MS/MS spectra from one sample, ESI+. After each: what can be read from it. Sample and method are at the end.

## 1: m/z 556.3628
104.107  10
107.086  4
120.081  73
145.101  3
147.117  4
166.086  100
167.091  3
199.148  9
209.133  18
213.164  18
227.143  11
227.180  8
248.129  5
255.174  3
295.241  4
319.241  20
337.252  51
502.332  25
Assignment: Marker ions: 120.081 phenylalanine immonium. Neutral formula C33H49NO6 ([M+H]+); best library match Phe-CA, SMILES CC(CCC(=O)NC(Cc1ccccc1)C(=O)O)C1CCC2C3C(O)CC4CC(O)CCC4(C)C3CC(O)C12C. The spectrum does not separate it from Phe-gMCA (CC(CCC(=O)NC(Cc1ccccc1)C(=O)O)C1CCC2C3C(O)C(O)C4CC(O)CCC4(C)C3CCC12C). Retention time: 5.2 min.

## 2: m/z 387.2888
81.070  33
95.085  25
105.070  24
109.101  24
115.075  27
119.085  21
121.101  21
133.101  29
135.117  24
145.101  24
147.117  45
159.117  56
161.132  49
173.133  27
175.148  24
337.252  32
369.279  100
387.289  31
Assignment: Fragments: 369.279 C25H37O2+, 161.132 C12H17+, 159.117 C12H15+. Composition C25H39O3+; not identified further. Class: Steroids and steroid derivatives. Retention time: 5.3 min.

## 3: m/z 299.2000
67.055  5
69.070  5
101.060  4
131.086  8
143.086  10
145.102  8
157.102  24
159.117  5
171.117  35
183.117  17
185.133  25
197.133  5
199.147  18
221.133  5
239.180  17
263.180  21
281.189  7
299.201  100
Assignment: Peaks explained: 263.180 C20H23+, 185.133 C14H17+, 171.117 C13H15+, 157.102 C12H13+. Composition C20H27O2+; not identified further. Retention time: 5.2 min.

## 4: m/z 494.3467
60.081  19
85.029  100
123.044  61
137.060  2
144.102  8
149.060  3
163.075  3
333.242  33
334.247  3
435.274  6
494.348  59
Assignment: Assigned ions: 123.044 C7H7O2+, 85.029 C4H5O2+. Fragments are those of a acylcarnitine. Mass fits CAR 21:4;O2, C28H47NO6, as [M+H]+. Retention time: 5.2 min.

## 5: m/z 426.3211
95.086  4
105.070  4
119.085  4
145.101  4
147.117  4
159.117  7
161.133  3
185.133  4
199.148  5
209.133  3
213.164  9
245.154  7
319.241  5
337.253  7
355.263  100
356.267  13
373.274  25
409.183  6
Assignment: Fragments: 373.274 C24H37O3+, 355.263 C24H35O2+, 213.164 C16H21+. C24H40O5, seen as [M+NH4]+. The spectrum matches cholic acid, CC(CCC(=O)O)C1CCC2C3C(O)CC4CC(O)CCC4(C)C3CC(O)C12C (MSI level 2). Belongs to Lipids and lipid-like molecules > Steroids and steroid derivatives. Retention time: 5.3 min.

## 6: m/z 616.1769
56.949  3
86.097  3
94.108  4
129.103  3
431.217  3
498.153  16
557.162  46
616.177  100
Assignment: Not annotated. Retention time: 5.3 min.

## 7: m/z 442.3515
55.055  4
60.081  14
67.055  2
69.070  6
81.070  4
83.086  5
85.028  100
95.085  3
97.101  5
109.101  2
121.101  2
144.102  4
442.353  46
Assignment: Main product ions: 97.101 C7H13+, 85.028 C4H5O2+, 83.086 C6H11+, 81.070 C6H9+, 69.070 C5H9+, 60.081 C3H10N+. CAR 18:1;O, C25H47NO5, [M+H]+; acylcarnitine by its class-specific fragments. Retention time: 5.2 min.

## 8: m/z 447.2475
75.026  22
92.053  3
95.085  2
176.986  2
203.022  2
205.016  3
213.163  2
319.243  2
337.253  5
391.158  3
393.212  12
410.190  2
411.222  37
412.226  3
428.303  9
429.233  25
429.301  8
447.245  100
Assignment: Unassigned. Retention time: 5.2 min.

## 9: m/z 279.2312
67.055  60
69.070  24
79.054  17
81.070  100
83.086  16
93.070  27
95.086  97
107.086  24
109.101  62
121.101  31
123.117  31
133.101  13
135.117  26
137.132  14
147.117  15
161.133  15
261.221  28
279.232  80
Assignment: Fragments: 109.101 C8H13+, 95.086 C7H11+, 81.070 C6H9+, 67.055 C5H7+. Composition C18H31O2+; not identified further. Class: Fatty Acyls. Retention time: 5.2 min.

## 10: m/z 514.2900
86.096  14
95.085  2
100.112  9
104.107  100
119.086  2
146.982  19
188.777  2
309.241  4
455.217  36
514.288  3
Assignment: Assigned ions: 455.217 C21H37NaO7P+, 146.982 C2H5NaO4P+, 104.107 C5H14NO+. [M+Na]+ of LPC 16:2, C24H46NO7P. Retention time: 5.4 min.

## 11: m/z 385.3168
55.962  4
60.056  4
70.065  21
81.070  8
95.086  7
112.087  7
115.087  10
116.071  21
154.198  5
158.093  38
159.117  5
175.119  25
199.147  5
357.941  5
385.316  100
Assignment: Peaks explained: 175.119 C6H15N4O2+, 158.093 C6H12N3O2+. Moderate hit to C14:0 N-Acyl Arginine, CCCCCCCCCCCCCC(=O)NC(CCCN=C(N)N)C(=O)O; C20H40N4O3 as [M+H]+. The formula is firmer than the structure. Branching and double-bond position are not determined by this spectrum. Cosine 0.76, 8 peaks. Retention time: 5.4 min.

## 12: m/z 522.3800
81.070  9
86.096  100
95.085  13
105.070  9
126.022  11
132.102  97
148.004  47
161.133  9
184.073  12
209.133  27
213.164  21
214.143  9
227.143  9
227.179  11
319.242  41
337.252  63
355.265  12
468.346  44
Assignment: Fragments: 132.102 C6H14NO2+, 86.096 C5H12N+. Leucocholic acid, CC(C)CC(NC(=O)CCC(C)C1CCC2C3C(O)CC4CC(O)CCC4(C)C3CC(O)C12C)C(=O)O or a close isomer (C30H51NO6, [M+H]+). Class: Steroids and steroid derivatives. Retention time: 5.2 min.
Candidates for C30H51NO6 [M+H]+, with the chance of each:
8% Leucocholic acid, CC(C)CC(NC(=O)CCC(C)C1CCC2C3C(O)CC4CC(O)CCC4(C)C3CC(O)C12C)C(=O)O
6% Ile-CA, CCC(C)C(NC(=O)CCC(C)C1CCC2C3C(O)CC4CC(O)CCC4(C)C3CC(O)C12C)C(=O)O
6% CC(CCC(=O)NCCCCCC(=O)O)C1CCC2C3C(O)CC4CC(O)CCC4(C)C3CC(O)C12C
3% CCC(C)C(NC(=O)CCC(C)C1CCC2C3CC(O)C4CC(O)CCC4(C)C3CC(O)C12C)C(=O)O
3% COC(=O)C(NC(=O)CCC(C)C1CCC2C3C(O)CC4CC(O)CCC4(C)C3CC(O)C12C)C(C)C
74% not listed

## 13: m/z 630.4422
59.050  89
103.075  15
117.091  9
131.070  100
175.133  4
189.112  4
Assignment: Assigned ions: 131.070 C6H11O3+, 59.050 C3H7O+. Likely formula C30H60O12 ([M+NH4]+, ion C30H64NO12+). Retention time: 5.2 min.
Candidates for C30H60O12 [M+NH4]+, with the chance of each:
11% CC(O)COC(C)COC(C)COC(C)COC(C)COC(C)COC(C)COC(C)COC(C)COC(C)C(=O)O (in silico)
4% CC(O)COC(C)COC(C)COC(C)COC(C)COC(C)COC(C)COC(C)COC(C)COCCC(=O)O
85% not listed

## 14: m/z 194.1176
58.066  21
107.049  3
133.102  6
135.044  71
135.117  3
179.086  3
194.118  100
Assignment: Assigned ions: 135.044 C8H7O2+, 58.066 C3H8N+. Composition C11H16NO2+; not identified further. Retention time: 5.3 min.
Candidates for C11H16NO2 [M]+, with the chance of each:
30% (4-carboxyphenyl)methyl-trimethylazanium, C[N+](C)(C)Cc1ccc(C(=O)O)cc1
70% not listed

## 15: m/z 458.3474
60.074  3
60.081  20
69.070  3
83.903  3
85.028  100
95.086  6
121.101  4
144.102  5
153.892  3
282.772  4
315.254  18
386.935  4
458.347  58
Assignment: Fragments: 315.254 C18H35O4+, 144.102 C7H14NO2+, 121.101 C9H13+, 95.086 C7H11+, 85.028 C4H5O2+, 60.081 C3H10N+. Fragments are those of a acylcarnitine. Mass fits CAR 18:1;O2, C25H47NO6, as [M+H]+. Retention time: 5.4 min.

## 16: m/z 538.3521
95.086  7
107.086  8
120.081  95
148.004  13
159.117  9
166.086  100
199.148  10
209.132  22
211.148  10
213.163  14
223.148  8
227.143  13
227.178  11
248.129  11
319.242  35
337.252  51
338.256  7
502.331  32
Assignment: Fragments: 502.331 C33H44NO3+, 337.252 C24H33O+, 319.242 C24H31+, 209.132 C16H17+, 166.086 C9H12NO2+, 120.081 C8H10N+. Composition C33H48NO5+; not identified further. Retention time: 5.2 min.
Candidates, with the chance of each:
30% Phe-CA, CC(CCC(=O)NC(Cc1ccccc1)C(=O)O)C1CCC2C3C(O)CC4CC(O)CCC4(C)C3CC(O)C12C as [M+H-H2O]+
7% 7-oxophenylalaninolithocholic acid, CC(CCC(=O)NC(Cc1ccccc1)C(=O)O)C1CCC2C3C(=O)CC4CC(O)CCC4(C)C3CCC12C as [M+H]+
4% CC(CCC(=O)NC(Cc1ccccc1)C(=O)O)C1CCC2=C3CCC4CC(O)CCC4(C)C3CC(O)C21C as [M+H]+ (in silico)
59% not listed

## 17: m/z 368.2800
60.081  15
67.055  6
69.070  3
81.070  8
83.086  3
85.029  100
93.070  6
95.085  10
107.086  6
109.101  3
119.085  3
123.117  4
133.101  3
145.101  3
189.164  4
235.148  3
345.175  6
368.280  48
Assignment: Peaks explained: 95.085 C7H11+, 85.029 C4H5O2+, 81.070 C6H9+, 60.081 C3H10N+. Composition C21H38NO4+; not identified further. Class: Fatty Acyls. Retention time: 5.2 min.

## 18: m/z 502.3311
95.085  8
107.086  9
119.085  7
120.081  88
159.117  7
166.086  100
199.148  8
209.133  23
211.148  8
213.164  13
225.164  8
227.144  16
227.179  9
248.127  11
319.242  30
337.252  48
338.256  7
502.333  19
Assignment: Fragments: 337.252 C24H33O+, 319.242 C24H31+, 227.144 C16H19O+, 209.133 C16H17+, 166.086 C9H12NO2+, 120.081 C8H10N+. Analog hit: Phe-DCA | CC(CCC(=O)NC(Cc1ccccc1)C(=O)O)C1CCC2C3CCC4CC(O)CCC4(C)C3CC(O)C12C | [M+H-2H2O]+ | delta -2.0157 | -H2. That gives C33H44NO3+. Treat the relationship as a lead only. Possibly an in-source product of scan 16. Retention time: 5.2 min.

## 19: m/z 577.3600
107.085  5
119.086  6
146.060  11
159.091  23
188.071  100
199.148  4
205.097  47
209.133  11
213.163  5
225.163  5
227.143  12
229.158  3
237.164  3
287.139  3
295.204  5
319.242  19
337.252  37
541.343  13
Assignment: Peaks explained: 337.252 C24H33O+, 205.097 C11H13N2O2+, 188.071 C11H10NO2+. Trp-CA, CC(CCC(=O)NC(Cc1c[nH]c2ccccc12)C(=O)O)C1CCC2C3C(O)CC4CC(O)CCC4(C)C3CC(O)C12C or a close isomer (C35H50N2O6, [M+H-H2O]+). Class: Steroids and steroid derivatives. Retention time: 5.2 min.
Candidates, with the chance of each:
26% Trp-CA, CC(CCC(=O)NC(Cc1c[nH]c2ccccc12)C(=O)O)C1CCC2C3C(O)CC4CC(O)CCC4(C)C3CC(O)C12C as [M+H-H2O]+
10% CC(CCC(=O)NC(Cc1c[nH]c2ccccc12)C(=O)O)C1CCC2C3C(=O)CC4CC(O)CCC4(C)C3CCC12C as [M+H]+
3% CC(CCC(=O)NC(Cc1c[nH]c2ccccc12)C(=O)O)C1CCC2C3CCC4CC(=O)CCC4(C)C3CC(O)C12C as [M+H]+ (in silico)
61% not listed

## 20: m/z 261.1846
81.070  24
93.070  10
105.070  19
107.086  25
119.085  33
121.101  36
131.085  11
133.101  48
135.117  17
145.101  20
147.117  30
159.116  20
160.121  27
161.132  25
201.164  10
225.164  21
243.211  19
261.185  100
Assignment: Assigned ions: 147.117 C11H15+, 133.101 C10H13+, 121.101 C9H13+, 119.085 C9H11+. Composition C17H25O2+; not identified further. Retention time: 5.3 min.

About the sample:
Species: Mus musculus
MS platform: Q Exactive
Preparation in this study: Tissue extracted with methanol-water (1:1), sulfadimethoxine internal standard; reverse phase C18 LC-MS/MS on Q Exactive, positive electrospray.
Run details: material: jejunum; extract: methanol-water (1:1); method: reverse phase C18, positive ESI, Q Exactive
Title: ABX 3D Mouse Plates 1-16
MassIVE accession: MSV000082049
